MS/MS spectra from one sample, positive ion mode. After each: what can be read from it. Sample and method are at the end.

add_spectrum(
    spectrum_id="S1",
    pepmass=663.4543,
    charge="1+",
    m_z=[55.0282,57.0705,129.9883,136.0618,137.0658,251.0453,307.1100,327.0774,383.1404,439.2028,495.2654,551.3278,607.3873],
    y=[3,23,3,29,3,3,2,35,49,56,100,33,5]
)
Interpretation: No annotation. RT 7.8 min.

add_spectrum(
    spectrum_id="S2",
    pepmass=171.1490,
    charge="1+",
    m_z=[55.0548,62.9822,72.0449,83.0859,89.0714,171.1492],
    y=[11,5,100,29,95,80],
    ion=["C4H7+","","C3H6NO+ (C6H13N lost)","C6H11+ (C3H8N2O lost)","C3H9N2O+ (C6H10 lost)","precursor"]
)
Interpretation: Ion C9H19N2O+, likely [M+H]+ of C9H18N2O; structure open. Estimated probability 0.90. RT 7.4 min.
Possible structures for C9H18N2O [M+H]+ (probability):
- 28% 3-Cyclohexyl-1,1-dimethylurea, CN(C)C(=O)NC1CCCCC1
- 72% none of these

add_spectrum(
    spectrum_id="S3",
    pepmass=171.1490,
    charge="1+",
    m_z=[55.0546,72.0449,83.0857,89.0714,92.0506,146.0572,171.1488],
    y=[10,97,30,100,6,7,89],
    ion=["C4H7+","C3H6NO+ (C6H13N lost)","C6H11+ (C3H8N2O lost)","C3H9N2O+ (C6H10 lost)","","","precursor"]
)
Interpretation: Ion C9H19N2O+, likely [M+H]+ of C9H18N2O; structure open. Estimated probability 0.90. RT 7.8 min.
Possible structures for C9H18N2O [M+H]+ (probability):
- 28% 3-Cyclohexyl-1,1-dimethylurea, CN(C)C(=O)NC1CCCCC1
- 72% none of these

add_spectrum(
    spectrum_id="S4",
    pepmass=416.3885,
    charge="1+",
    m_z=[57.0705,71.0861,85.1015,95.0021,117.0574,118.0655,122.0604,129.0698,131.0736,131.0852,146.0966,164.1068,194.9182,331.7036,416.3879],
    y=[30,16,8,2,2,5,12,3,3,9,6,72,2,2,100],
    ion=["C4H9+","C5H11+","C6H13+","","","C8H8N+","C7H8NO+","C10H9+","","C10H11+","C10H12N+","C10H14NO+","","","precursor"]
)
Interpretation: Ion C28H50NO+, likely [M+H]+ of C28H49NO; structure open. Estimated probability 0.93. RT 7.7 min.

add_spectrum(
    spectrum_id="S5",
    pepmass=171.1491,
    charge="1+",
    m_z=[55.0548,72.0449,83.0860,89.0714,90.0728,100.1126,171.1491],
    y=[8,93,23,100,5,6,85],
    ion=["C4H7+","C3H6NO+ (C6H13N lost)","C6H11+ (C3H8N2O lost)","C3H9N2O+ (C6H10 lost)","","C6H14N+ (C3H5NO lost)","precursor"]
)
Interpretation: Ion C9H19N2O+, likely [M+H]+ of C9H18N2O; structure open. Estimated probability 0.90. RT 7.6 min.
Possible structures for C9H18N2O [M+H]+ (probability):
- 28% 3-Cyclohexyl-1,1-dimethylurea, CN(C)C(=O)NC1CCCCC1
- 72% none of these

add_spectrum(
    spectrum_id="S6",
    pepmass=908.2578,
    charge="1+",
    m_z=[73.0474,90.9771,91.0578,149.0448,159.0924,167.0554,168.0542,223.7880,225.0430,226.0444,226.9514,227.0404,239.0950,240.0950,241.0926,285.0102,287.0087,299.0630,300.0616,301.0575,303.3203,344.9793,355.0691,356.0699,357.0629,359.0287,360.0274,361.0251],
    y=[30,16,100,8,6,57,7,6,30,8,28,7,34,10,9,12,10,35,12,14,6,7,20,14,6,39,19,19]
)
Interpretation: Not annotated. RT 7.6 min.

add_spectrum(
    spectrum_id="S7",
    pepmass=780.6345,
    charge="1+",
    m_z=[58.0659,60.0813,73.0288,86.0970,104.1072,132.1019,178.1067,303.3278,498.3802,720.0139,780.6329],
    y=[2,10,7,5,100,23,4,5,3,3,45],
    ion=["","C3H10N+","C3H5O2+","C5H12N+","C5H14NO+","C6H14NO2+","","","","","precursor"]
)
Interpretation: Ion C46H86NO8+, likely [M]+ of C46H86NO8; structure open. Likely class: Glycerolipids. Estimated probability 0.90. RT 7.4 min.

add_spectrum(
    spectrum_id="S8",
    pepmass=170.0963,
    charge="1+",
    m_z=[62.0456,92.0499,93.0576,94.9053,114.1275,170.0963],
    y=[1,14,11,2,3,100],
    ion=["","C6H6N+ (C6H6 lost)","C6H7N+•","","","precursor"]
)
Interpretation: Ion formula C12H12N+; adduct and structure open. Likely class: Benzene and substituted derivatives. Estimated probability 1.00. RT 7.6 min.

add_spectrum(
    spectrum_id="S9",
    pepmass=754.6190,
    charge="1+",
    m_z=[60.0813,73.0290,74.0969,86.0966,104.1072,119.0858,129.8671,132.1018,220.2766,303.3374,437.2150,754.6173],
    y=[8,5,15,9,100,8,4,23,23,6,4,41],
    ion=["C3H10N+","C3H5O2+","C4H12N+","C5H12N+","C5H14NO+","C9H11+","","C6H14NO2+","","","","precursor"]
)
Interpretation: Ion formula probably C44H84NO8+. RT 7.6 min.

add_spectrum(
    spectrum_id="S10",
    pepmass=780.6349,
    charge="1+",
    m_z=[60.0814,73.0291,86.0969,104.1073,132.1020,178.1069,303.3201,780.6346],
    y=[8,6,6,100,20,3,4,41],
    ion=["C3H10N+","C3H5O2+","C5H12N+","C5H14NO+","C6H14NO2+","","","precursor"]
)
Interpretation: Ion C46H86NO8+, likely [M]+ of C46H86NO8; structure open. Likely class: Glycerolipids. Estimated probability 0.90. RT 7.7 min.

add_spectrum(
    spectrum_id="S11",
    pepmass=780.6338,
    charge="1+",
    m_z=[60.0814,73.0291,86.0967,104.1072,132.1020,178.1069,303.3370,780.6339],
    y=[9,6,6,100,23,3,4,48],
    ion=["C3H10N+","C3H5O2+","C5H12N+","C5H14NO+","C6H14NO2+","","","precursor"]
)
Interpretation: Ion C46H86NO8+, likely [M]+ of C46H86NO8; structure open. Likely class: Glycerolipids. Estimated probability 0.90. RT 7.5 min.

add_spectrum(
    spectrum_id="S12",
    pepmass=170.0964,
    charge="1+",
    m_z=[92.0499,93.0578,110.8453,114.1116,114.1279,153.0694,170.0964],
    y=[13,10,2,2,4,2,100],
    ion=["C6H6N+ (C6H6 lost)","C6H7N+•","","","","C12H9+ (NH3 lost)","precursor"]
)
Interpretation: Ion formula C12H12N+; adduct and structure open. Estimated probability 1.00. RT 7.8 min.

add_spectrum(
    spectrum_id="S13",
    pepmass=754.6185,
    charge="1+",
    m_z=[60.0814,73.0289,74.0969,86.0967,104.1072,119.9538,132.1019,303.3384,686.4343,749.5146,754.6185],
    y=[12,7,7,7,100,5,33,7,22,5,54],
    ion=["C3H10N+","C3H5O2+","C4H12N+","C5H12N+","C5H14NO+","","C6H14NO2+","","","","precursor"]
)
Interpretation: Ion formula probably C44H84NO8+. RT 7.7 min.

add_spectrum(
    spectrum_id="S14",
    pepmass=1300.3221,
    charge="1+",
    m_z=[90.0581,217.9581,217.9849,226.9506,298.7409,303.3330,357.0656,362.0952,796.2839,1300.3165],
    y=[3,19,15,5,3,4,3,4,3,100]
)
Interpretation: Not annotated. RT 7.6 min.

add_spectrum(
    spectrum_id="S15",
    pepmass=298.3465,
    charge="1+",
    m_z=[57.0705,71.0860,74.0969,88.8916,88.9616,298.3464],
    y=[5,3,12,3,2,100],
    ion=["C4H9+","C5H11+","C4H12N+","","","precursor"]
)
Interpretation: Ion formula C20H44N+; adduct and structure open. Likely class: Organonitrogen compounds. Estimated probability 1.00. RT 7.6 min.

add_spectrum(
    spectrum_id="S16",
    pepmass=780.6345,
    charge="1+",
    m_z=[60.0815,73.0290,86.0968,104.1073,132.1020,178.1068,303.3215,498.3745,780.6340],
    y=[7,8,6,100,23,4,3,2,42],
    ion=["C3H10N+","C3H5O2+","C5H12N+","C5H14NO+","C6H14NO2+","C7H16NO4+","","","precursor"]
)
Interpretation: Ion C46H86NO8+, likely [M]+ of C46H86NO8; structure open. Likely class: Glycerolipids. Estimated probability 0.90. RT 7.8 min.

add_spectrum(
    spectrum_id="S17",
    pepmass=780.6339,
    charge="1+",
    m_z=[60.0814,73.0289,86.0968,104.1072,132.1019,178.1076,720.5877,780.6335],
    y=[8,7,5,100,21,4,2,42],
    ion=["C3H10N+","C3H5O2+","C5H12N+","C5H14NO+","C6H14NO2+","C7H16NO4+","","precursor"]
)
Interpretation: Ion C46H86NO8+, likely [M]+ of C46H86NO8; structure open. Likely class: Glycerolipids. Estimated probability 0.90. RT 7.6 min.

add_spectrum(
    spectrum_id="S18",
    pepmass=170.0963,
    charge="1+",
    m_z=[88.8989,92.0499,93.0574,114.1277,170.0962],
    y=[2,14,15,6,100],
    ion=["","C6H6N+ (C6H6 lost)","C6H7N+•","","precursor"]
)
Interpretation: Ion formula C12H12N+; adduct and structure open. Likely class: Benzene and substituted derivatives. Estimated probability 1.00. RT 7.5 min.

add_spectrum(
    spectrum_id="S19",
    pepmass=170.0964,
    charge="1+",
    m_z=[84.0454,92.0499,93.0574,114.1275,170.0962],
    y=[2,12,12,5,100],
    ion=["","C6H6N+ (C6H6 lost)","C6H7N+•","","precursor"]
)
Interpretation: Ion formula C12H12N+; adduct and structure open. Likely class: Benzene and substituted derivatives. Estimated probability 1.00. RT 7.4 min.

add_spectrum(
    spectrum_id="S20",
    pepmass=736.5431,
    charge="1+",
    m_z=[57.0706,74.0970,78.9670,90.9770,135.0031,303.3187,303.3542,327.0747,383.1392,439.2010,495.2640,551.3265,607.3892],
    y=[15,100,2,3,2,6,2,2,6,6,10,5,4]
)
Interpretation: Unknown. RT 7.6 min.

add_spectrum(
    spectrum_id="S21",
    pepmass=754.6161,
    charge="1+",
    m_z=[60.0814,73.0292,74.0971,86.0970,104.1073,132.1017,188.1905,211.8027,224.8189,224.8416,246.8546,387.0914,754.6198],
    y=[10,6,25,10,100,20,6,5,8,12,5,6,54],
    ion=["C3H10N+","C3H5O2+","C4H12N+","C5H12N+","C5H14NO+","C6H14NO2+","","","","","","","precursor"]
)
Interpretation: Ion formula probably C44H84NO8+. RT 7.4 min.

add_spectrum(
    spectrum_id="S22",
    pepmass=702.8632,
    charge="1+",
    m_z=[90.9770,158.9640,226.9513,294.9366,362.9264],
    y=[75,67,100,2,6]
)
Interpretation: Unknown. RT 7.6 min.

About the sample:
Species: Bacillus subtilis
MS platform: Q Exactive HF
Preparation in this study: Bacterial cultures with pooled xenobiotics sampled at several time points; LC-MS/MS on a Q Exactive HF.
Run details: method: Q Exactive HF; time: time point 1
Study: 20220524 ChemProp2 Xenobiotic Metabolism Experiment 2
Tags: cyproconazole, Asulam, sulfamethoxazole, sulfadimethoxine
Accession: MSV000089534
